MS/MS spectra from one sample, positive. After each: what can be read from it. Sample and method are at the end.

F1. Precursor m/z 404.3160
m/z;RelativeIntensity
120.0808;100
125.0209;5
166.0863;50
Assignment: Neutral formula C25H41NO3 ([M+H]+); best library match Phe-C16:0, SMILES c1cccc(CC(NC(=O)CCCCCCCCCCCCCCC)C(=O)O)c1. Alternative with the same formula: FA 16:0 amide of phenylalanine. Retention time: 9.5 min.
Peak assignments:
- m/z 120.0808 C8H10N+
- m/z 166.0863 C9H12NO2+

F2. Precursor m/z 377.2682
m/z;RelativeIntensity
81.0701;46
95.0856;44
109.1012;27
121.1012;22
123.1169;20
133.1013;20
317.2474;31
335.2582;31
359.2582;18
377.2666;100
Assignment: Tentative composition C23H37O4+. (p = 0.73). Retention time: 9.3 min.
Peak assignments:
- m/z 81.0701 C6H9+
- m/z 95.0856 C7H11+
- m/z 109.1012 C8H13+
- m/z 317.2474 C21H33O2+ (C2H4O2 lost)
- m/z 335.2582 C21H35O3+ (C2H2O lost)
- m/z 359.2582 C23H35O3+ (H2O lost)
- m/z 377.2666 C23H37O4+ precursor

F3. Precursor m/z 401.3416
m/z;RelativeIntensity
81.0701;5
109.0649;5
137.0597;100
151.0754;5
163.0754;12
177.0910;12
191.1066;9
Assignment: Ion formula C27H45O2+; adduct and structure open. Class: Prenol lipids. (p = 0.99). Retention time: 9.6 min.
Possible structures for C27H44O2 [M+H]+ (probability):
- CC(=CCCC1(C)CCc2cc(O)cc(C)c2O1)CCCC(C)CCCC(C)C: 30%
- something else: 70%
Peak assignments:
- m/z 81.0701 C6H9+
- m/z 109.0649 C7H9O+
- m/z 137.0597 C8H9O2+
- m/z 151.0754 C9H11O2+
- m/z 163.0754 C10H11O2+
- m/z 177.0910 C11H13O2+
- m/z 191.1066 C12H15O2+

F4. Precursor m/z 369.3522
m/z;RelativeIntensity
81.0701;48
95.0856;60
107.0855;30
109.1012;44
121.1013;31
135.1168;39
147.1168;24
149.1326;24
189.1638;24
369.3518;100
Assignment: Ion formula C27H45+; adduct and structure open. (p = 1.00). Retention time: 9.7 min.
Peak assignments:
- m/z 81.0701 C6H9+
- m/z 95.0856 C7H11+
- m/z 107.0855 C8H11+
- m/z 109.1012 C8H13+
- m/z 147.1168 C11H15+
- m/z 149.1326 C11H17+
- m/z 189.1638 C14H21+
- m/z 369.3518 C27H45+ precursor

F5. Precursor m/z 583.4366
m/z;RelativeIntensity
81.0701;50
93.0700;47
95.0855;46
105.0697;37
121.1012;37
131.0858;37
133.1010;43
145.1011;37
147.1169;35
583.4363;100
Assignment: Formula only (level 4): ion C37H59O5+; adduct uncertain. Retention time: 9.2 min.
Peak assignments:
- m/z 81.0701 C6H9+
- m/z 93.0700 C7H9+
- m/z 95.0855 C7H11+
- m/z 105.0697 C8H9+
- m/z 131.0858 C10H11+
- m/z 145.1011 C11H13+
- m/z 147.1169 C11H15+
- m/z 583.4363 C37H59O5+ precursor

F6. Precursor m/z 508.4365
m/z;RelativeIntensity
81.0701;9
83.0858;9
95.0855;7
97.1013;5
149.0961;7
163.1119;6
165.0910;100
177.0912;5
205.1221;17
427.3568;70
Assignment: Ion formula C31H58NO4+; adduct and structure open. (p = 1.00). Retention time: 9.3 min.
Peak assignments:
- m/z 81.0701 C6H9+
- m/z 83.0858 C6H11+
- m/z 95.0855 C7H11+
- m/z 97.1013 C7H13+
- m/z 149.0961 C10H13O+
- m/z 163.1119 C11H15O+
- m/z 165.0910 C10H13O2+
- m/z 177.0912 C11H13O2+
- m/z 205.1221 C13H17O2+
- m/z 427.3568 C29H47O2+ (C2H11NO2 lost)

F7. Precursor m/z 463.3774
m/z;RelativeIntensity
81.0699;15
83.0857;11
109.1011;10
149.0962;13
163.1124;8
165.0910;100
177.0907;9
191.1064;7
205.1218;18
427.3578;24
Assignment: Ion C29H51O4+, likely [M+H]+ of C29H50O4; structure open. Class: Prenol lipids. (p = 0.94). Retention time: 9.4 min.
Possible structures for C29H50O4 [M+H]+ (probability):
- Cc1c(C)c2c(c(C)c1O)CCC(C)(CCCC(C)CCCC(C)(O)CCCC(C)(C)O)O2: 24%
- Cc1c(C)c2c(c(C)c1O)CCC(C)(CCCC(C)CC(O)CC(C)CCCC(C)(C)O)O2: 9%
- something else: 67%
Peak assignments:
- m/z 81.0699 C6H9+
- m/z 83.0857 C6H11+
- m/z 109.1011 C8H13+
- m/z 149.0962 C10H13O+
- m/z 163.1124 C11H15O+
- m/z 165.0910 C10H13O2+
- m/z 177.0907 C11H13O2+
- m/z 191.1064 C12H15O2+
- m/z 205.1218 C13H17O2+
- m/z 427.3578 C29H47O2+ (2 H2O lost)

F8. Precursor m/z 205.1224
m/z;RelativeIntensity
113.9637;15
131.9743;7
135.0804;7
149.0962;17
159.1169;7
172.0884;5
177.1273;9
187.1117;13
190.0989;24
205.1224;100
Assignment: Ion C13H17O2+, likely [M+H]+ of C13H16O2; structure open. (p = 0.97). Retention time: 9.4 min.
Possible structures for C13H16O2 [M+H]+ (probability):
- 2,5,7,8-tetramethyl-2H-chromen-6-ol, Cc1c(C)c2c(c(C)c1O)C=CC(C)O2: 27%
- 2,2,3,5,6-pentamethyl-1-benzofuran-4-one, CC1=C(C)C(=O)C2=C(C)C(C)(C)OC2=C1: 4%
- something else: 69%
Peak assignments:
- m/z 135.0804 C9H11O+ (C4H6O lost)
- m/z 149.0962 C10H13O+ (C3H4O lost)
- m/z 159.1169 C12H15+ (CH2O2 lost)
- m/z 172.0884 C12H12O+•
- m/z 177.1273 C12H17O+ (CO lost)
- m/z 187.1117 C13H15O+ (H2O lost)
- m/z 190.0989 C12H14O2+•
- m/z 205.1224 C13H17O2+ precursor

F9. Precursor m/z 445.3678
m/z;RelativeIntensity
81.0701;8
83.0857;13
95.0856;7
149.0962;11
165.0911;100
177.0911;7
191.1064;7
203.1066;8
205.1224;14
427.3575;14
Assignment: Ion formula C29H49O3+; adduct and structure open. Class: Prenol lipids. (p = 1.00). Retention time: 9.4 min.
Peak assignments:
- m/z 81.0701 C6H9+
- m/z 83.0857 C6H11+
- m/z 95.0856 C7H11+
- m/z 149.0962 C10H13O+
- m/z 165.0911 C10H13O2+
- m/z 177.0911 C11H13O2+
- m/z 191.1064 C12H15O2+
- m/z 203.1066 C13H15O2+
- m/z 205.1224 C13H17O2+
- m/z 427.3575 C29H47O2+ (H2O lost)

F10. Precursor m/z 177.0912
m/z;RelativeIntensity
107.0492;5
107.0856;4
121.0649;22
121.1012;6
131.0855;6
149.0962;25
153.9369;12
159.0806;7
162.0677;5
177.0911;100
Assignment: Ion formula C11H13O2+; adduct and structure open. (p = 0.99). Retention time: 9.7 min.
Peak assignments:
- m/z 107.0492 C7H7O+ (C4H6O lost)
- m/z 107.0856 C8H11+ (C3H2O2 lost)
- m/z 121.0649 C8H9O+ (C3H4O lost)
- m/z 131.0855 C10H11+ (CH2O2 lost)
- m/z 149.0962 C10H13O+ (CO lost)
- m/z 159.0806 C11H11O+ (H2O lost)
- m/z 162.0677 C10H10O2+•
- m/z 177.0911 C11H13O2+ precursor

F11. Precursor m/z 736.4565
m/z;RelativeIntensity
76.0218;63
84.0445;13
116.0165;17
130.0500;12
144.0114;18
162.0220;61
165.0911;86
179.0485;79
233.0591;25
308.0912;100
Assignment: Ion formula C39H66N3O8S+; adduct and structure open. (p = 0.96). Retention time: 9.3 min.
Peak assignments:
- m/z 76.0218 C2H6NS+
- m/z 84.0445 C4H6NO+
- m/z 116.0165 C4H6NOS+
- m/z 130.0500 C5H8NO3+
- m/z 144.0114 C5H6NO2S+
- m/z 162.0220 C5H8NO3S+
- m/z 165.0911 C10H13O2+

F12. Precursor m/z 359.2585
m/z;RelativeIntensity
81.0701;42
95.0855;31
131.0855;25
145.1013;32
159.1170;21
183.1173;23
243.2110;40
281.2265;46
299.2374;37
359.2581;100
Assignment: Ion formula C23H35O3+; adduct and structure open. (p = 1.00). Retention time: 9.3 min.
Peak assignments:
- m/z 81.0701 C6H9+
- m/z 95.0855 C7H11+
- m/z 131.0855 C10H11+
- m/z 145.1013 C11H13+
- m/z 159.1170 C12H15+
- m/z 183.1173 C14H15+
- m/z 243.2110 C18H27+
- m/z 281.2265 C21H29+ (C2H6O3 lost)
- m/z 299.2374 C21H31O+ (C2H4O2 lost)
- m/z 359.2581 C23H35O3+ precursor

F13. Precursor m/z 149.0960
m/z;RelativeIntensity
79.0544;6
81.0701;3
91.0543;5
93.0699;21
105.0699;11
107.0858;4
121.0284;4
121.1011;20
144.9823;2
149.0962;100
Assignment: Ion formula C10H13O+; adduct and structure open. Possibly formed in the source. (p = 1.00). Retention time: 9.3 min.
Peak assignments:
- m/z 79.0544 C6H7+ (C4H6O lost)
- m/z 81.0701 C6H9+ (C4H4O lost)
- m/z 91.0543 C7H7+ (C3H6O lost)
- m/z 93.0699 C7H9+ (C3H4O lost)
- m/z 105.0699 C8H9+ (C2H4O lost)
- m/z 107.0858 C8H11+ (C2H2O lost)
- m/z 149.0962 C10H13O+ precursor

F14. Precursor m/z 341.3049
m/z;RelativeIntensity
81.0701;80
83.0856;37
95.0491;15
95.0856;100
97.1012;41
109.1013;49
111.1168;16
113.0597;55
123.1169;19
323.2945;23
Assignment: Ion formula C21H41O3+; adduct and structure open. (p = 0.98). Retention time: 9.4 min.
Peak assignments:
- m/z 81.0701 C6H9+
- m/z 83.0856 C6H11+
- m/z 95.0491 C6H7O+
- m/z 95.0856 C7H11+
- m/z 97.1012 C7H13+
- m/z 109.1013 C8H13+
- m/z 111.1168 C8H15+
- m/z 113.0597 C6H9O2+
- m/z 323.2945 C21H39O2+ (H2O lost)

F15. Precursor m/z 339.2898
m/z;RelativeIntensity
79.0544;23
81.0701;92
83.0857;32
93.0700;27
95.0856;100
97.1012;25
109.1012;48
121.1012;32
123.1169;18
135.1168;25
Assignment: Ion C21H39O3+, likely [M+H-H2O]+ of C21H40O4; structure open. Class: Glycerolipids. (p = 0.95). Retention time: 9.7 min.
Peak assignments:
- m/z 79.0544 C6H7+
- m/z 81.0701 C6H9+
- m/z 83.0857 C6H11+
- m/z 93.0700 C7H9+
- m/z 95.0856 C7H11+
- m/z 97.1012 C7H13+
- m/z 109.1012 C8H13+

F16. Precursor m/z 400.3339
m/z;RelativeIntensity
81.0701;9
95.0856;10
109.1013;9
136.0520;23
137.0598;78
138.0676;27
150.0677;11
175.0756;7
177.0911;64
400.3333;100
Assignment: The ion is best explained as C27H44O2+. Retention time: 9.7 min.
Peak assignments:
- m/z 81.0701 C6H9+
- m/z 95.0856 C7H11+
- m/z 109.1013 C8H13+
- m/z 136.0520 C8H8O2+•
- m/z 137.0598 C8H9O2+
- m/z 138.0676 C8H10O2+•
- m/z 150.0677 C9H10O2+•
- m/z 175.0756 C11H11O2+
- m/z 177.0911 C11H13O2+
- m/z 400.3333 C27H44O2+ precursor

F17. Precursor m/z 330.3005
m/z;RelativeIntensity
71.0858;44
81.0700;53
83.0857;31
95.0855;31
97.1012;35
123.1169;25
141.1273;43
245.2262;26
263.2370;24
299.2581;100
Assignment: Ion formula C19H40NO3+; adduct and structure open. (p = 1.00). Retention time: 9.5 min.
Peak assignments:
- m/z 71.0858 C5H11+
- m/z 81.0700 C6H9+
- m/z 83.0857 C6H11+
- m/z 95.0855 C7H11+
- m/z 97.1012 C7H13+
- m/z 141.1273 C9H17O+
- m/z 245.2262 C18H29+ (CH11NO3 lost)
- m/z 263.2370 C18H31O+ (CH9NO2 lost)
- m/z 299.2581 C18H35O3+ (CH5N lost)

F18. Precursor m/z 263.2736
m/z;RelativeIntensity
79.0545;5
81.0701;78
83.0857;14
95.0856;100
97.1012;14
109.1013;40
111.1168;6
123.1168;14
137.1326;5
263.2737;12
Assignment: Ion formula C19H35+; adduct and structure open. (p = 0.99). Retention time: 9.6 min.
Peak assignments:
- m/z 79.0545 C6H7+
- m/z 81.0701 C6H9+
- m/z 83.0857 C6H11+
- m/z 95.0856 C7H11+
- m/z 97.1012 C7H13+
- m/z 109.1013 C8H13+
- m/z 111.1168 C8H15+
- m/z 137.1326 C10H17+
- m/z 263.2737 C19H35+ precursor

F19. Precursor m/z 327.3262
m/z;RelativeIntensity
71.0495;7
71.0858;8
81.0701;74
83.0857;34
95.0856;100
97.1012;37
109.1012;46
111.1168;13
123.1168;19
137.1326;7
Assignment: Ion C21H43O2+, likely [M+H]+ of C21H42O2; structure open. (p = 0.86). Retention time: 9.7 min.
Possible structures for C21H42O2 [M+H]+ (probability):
- henicos-12-ene-1,2-diol, CCCCCCCCC=CCCCCCCCCCC(O)CO: 7%
- 10-hydroxyhenicosan-2-one, CCCCCCCCCCCC(O)CCCCCCCC(C)=O: 3%
- something else: 90%
Peak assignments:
- m/z 71.0495 C4H7O+
- m/z 71.0858 C5H11+
- m/z 81.0701 C6H9+
- m/z 83.0857 C6H11+
- m/z 95.0856 C7H11+
- m/z 97.1012 C7H13+
- m/z 109.1012 C8H13+
- m/z 111.1168 C8H15+
- m/z 137.1326 C10H17+

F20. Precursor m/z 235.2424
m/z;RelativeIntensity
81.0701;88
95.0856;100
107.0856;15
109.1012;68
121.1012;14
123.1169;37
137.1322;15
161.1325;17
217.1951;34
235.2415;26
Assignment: Ion formula C17H31+; adduct and structure open. Class: Unsaturated hydrocarbons. (p = 1.00). Retention time: 9.5 min.
Peak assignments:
- m/z 81.0701 C6H9+
- m/z 95.0856 C7H11+
- m/z 107.0856 C8H11+
- m/z 109.1012 C8H13+
- m/z 137.1322 C10H17+ (C7H14 lost)
- m/z 235.2415 C17H31+ precursor

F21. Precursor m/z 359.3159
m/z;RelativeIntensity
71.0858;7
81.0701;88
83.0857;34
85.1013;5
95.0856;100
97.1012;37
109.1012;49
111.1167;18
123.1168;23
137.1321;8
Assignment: Ion C21H43O4+, likely [M+H]+ of C21H42O4; structure open. (p = 0.97). Retention time: 9.6 min.
Possible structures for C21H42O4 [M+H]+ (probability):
- CCCCCCCCCCCCCCCC(O)CC(O)COC(C)=O (in silico): 19%
- methyl 3,8-dihydroxyicosanoate, CCCCCCCCCCCCC(O)CCCCC(O)CC(=O)OC: 3%
- something else: 78%
Peak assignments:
- m/z 71.0858 C5H11+
- m/z 81.0701 C6H9+
- m/z 83.0857 C6H11+
- m/z 85.1013 C6H13+
- m/z 95.0856 C7H11+
- m/z 97.1012 C7H13+
- m/z 109.1012 C8H13+
- m/z 111.1167 C8H15+
- m/z 137.1321 C10H17+

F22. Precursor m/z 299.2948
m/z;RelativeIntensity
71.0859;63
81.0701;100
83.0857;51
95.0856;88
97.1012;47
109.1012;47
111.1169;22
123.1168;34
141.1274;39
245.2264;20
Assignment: Ion C19H39O2+, likely [M+H]+ of C19H38O2; structure open. (p = 0.77). Retention time: 9.4 min.
Peak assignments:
- m/z 71.0859 C5H11+
- m/z 81.0701 C6H9+
- m/z 83.0857 C6H11+
- m/z 95.0856 C7H11+
- m/z 97.1012 C7H13+
- m/z 109.1012 C8H13+
- m/z 111.1169 C8H15+
- m/z 141.1274 C9H17O+

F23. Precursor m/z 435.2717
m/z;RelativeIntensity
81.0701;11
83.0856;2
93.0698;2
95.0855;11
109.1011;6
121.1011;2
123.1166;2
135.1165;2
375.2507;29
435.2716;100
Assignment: Ion C23H40NaO6+, likely [M+Na]+ of C23H40O6; structure open. (p = 0.96). Retention time: 9.7 min.
Possible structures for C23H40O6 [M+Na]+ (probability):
- 2,4-diacetyloxyheptadec-16-enyl acetate, C=CCCCCCCCCCCCC(CC(COC(C)=O)OC(C)=O)OC(C)=O: 19%
- something else: 81%
Peak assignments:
- m/z 81.0701 C6H9+
- m/z 83.0856 C6H11+
- m/z 93.0698 C7H9+
- m/z 95.0855 C7H11+
- m/z 109.1011 C8H13+
- m/z 375.2507 C21H36NaO4+ (C2H4O2 lost)
- m/z 435.2716 C23H40NaO6+ precursor

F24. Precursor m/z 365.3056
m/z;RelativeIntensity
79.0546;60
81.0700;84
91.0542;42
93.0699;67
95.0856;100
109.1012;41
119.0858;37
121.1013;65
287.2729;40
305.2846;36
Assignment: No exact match. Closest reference: MG 18:1 ([M+H-H2O]+ 339.2894), shifted by +26.0157 (+C2H2). That gives C23H41O3+. Likely change: C2H2 more (two carbons and a double bond). The link is tentative. Retention time: 9.3 min.
Peak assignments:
- m/z 79.0546 C6H7+
- m/z 81.0700 C6H9+
- m/z 91.0542 C7H7+
- m/z 93.0699 C7H9+
- m/z 95.0856 C7H11+
- m/z 109.1012 C8H13+
- m/z 119.0858 C9H11+

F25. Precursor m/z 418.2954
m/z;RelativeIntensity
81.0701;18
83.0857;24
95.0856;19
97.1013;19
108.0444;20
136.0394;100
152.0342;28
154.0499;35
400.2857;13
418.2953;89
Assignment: Ion formula C25H40NO4+; adduct and structure open. (p = 1.00). Retention time: 9.5 min.
Peak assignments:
- m/z 81.0701 C6H9+
- m/z 83.0857 C6H11+
- m/z 95.0856 C7H11+
- m/z 97.1013 C7H13+
- m/z 108.0444 C6H6NO+
- m/z 136.0394 C7H6NO2+
- m/z 152.0342 C7H6NO3+
- m/z 154.0499 C7H8NO3+
- m/z 400.2857 C25H38NO3+ (H2O lost)
- m/z 418.2953 C25H40NO4+ precursor

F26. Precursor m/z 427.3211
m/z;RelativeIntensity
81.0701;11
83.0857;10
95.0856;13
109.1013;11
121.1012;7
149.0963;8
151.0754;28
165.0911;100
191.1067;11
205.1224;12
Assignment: Ion formula C28H43O3+; adduct and structure open. Class: Prenol lipids. (p = 0.99). Retention time: 9.7 min.
Peak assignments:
- m/z 81.0701 C6H9+
- m/z 83.0857 C6H11+
- m/z 95.0856 C7H11+
- m/z 109.1013 C8H13+
- m/z 149.0963 C10H13O+
- m/z 151.0754 C9H11O2+
- m/z 165.0911 C10H13O2+
- m/z 191.1067 C12H15O2+
- m/z 205.1224 C13H17O2+

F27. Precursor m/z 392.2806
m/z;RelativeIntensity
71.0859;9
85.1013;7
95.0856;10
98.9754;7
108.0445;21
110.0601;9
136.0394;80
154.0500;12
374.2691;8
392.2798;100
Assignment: Ion formula C23H38NO4+; adduct and structure open. Class: Benzene and substituted derivatives. (p = 1.00). Retention time: 9.2 min.
Peak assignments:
- m/z 71.0859 C5H11+
- m/z 85.1013 C6H13+
- m/z 95.0856 C7H11+
- m/z 108.0445 C6H6NO+
- m/z 110.0601 C6H8NO+
- m/z 136.0394 C7H6NO2+
- m/z 154.0500 C7H8NO3+
- m/z 374.2691 C23H36NO3+ (H2O lost)
- m/z 392.2798 C23H38NO4+ precursor

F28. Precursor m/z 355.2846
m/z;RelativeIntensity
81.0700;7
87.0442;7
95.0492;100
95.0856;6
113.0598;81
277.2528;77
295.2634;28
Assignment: Ion C21H39O4+, likely [M+H]+ of C21H38O4; structure open. (p = 0.94). Retention time: 9.2 min.
Possible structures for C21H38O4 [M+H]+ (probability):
- Persenone B, CCCCCCCCCCCCCC=CC(=O)CC(O)COC(C)=O: 21%
- [(2R,3R,4R)-2-methyl-5-oxo-4-tetradecyloxolan-3-yl] acetate, CCCCCCCCCCCCCCC1C(=O)OC(C)C1OC(C)=O: 4%
- 7-(2-hydroxytetradecyl)-2,6-dioxabicyclo[3.3.1]nonan-3-one, CCCCCCCCCCCCC(O)CC1CC2CC(CC(=O)O2)O1: 3%
- something else: 72%
Peak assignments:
- m/z 81.0700 C6H9+
- m/z 87.0442 C4H7O2+
- m/z 95.0492 C6H7O+
- m/z 95.0856 C7H11+
- m/z 113.0598 C6H9O2+
- m/z 277.2528 C19H33O+ (C2H6O3 lost)
- m/z 295.2634 C19H35O2+ (C2H4O2 lost)

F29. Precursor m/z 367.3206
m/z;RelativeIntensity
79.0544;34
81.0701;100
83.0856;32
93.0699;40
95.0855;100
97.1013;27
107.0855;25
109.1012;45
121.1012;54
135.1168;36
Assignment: Ion formula C23H43O3+; adduct and structure open. (p = 0.99). Retention time: 9.4 min.
Peak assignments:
- m/z 79.0544 C6H7+
- m/z 81.0701 C6H9+
- m/z 83.0856 C6H11+
- m/z 93.0699 C7H9+
- m/z 95.0855 C7H11+
- m/z 97.1013 C7H13+
- m/z 107.0855 C8H11+
- m/z 109.1012 C8H13+

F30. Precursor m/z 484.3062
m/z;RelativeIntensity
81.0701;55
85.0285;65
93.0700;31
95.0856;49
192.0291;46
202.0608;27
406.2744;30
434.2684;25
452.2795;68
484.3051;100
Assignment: Tentative composition C29H42NO5+. (p = 0.86). Retention time: 9.7 min.
Peak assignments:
- m/z 81.0701 C6H9+
- m/z 85.0285 C4H5O2+
- m/z 93.0700 C7H9+
- m/z 95.0856 C7H11+
- m/z 192.0291 C9H6NO4+
- m/z 406.2744 C27H36NO2+ (C2H6O3 lost)
- m/z 434.2684 C28H36NO3+ (CH6O2 lost)
- m/z 452.2795 C28H38NO4+ (CH4O lost)
- m/z 484.3051 C29H42NO5+ precursor

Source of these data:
The study covers: Homo sapiens, Solanum lycopersicum
MS platform: Q Exactive
Preparation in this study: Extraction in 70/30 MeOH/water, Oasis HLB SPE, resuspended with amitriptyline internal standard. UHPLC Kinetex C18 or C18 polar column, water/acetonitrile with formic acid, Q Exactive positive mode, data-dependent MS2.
Material: mixture of extracts
Method: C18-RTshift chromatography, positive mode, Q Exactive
Group: mixture percent fecal 1_fecal 2_tomato_serum: 40_20_20_20
Extract: 70/30 methanol/water, SPE
Dataset: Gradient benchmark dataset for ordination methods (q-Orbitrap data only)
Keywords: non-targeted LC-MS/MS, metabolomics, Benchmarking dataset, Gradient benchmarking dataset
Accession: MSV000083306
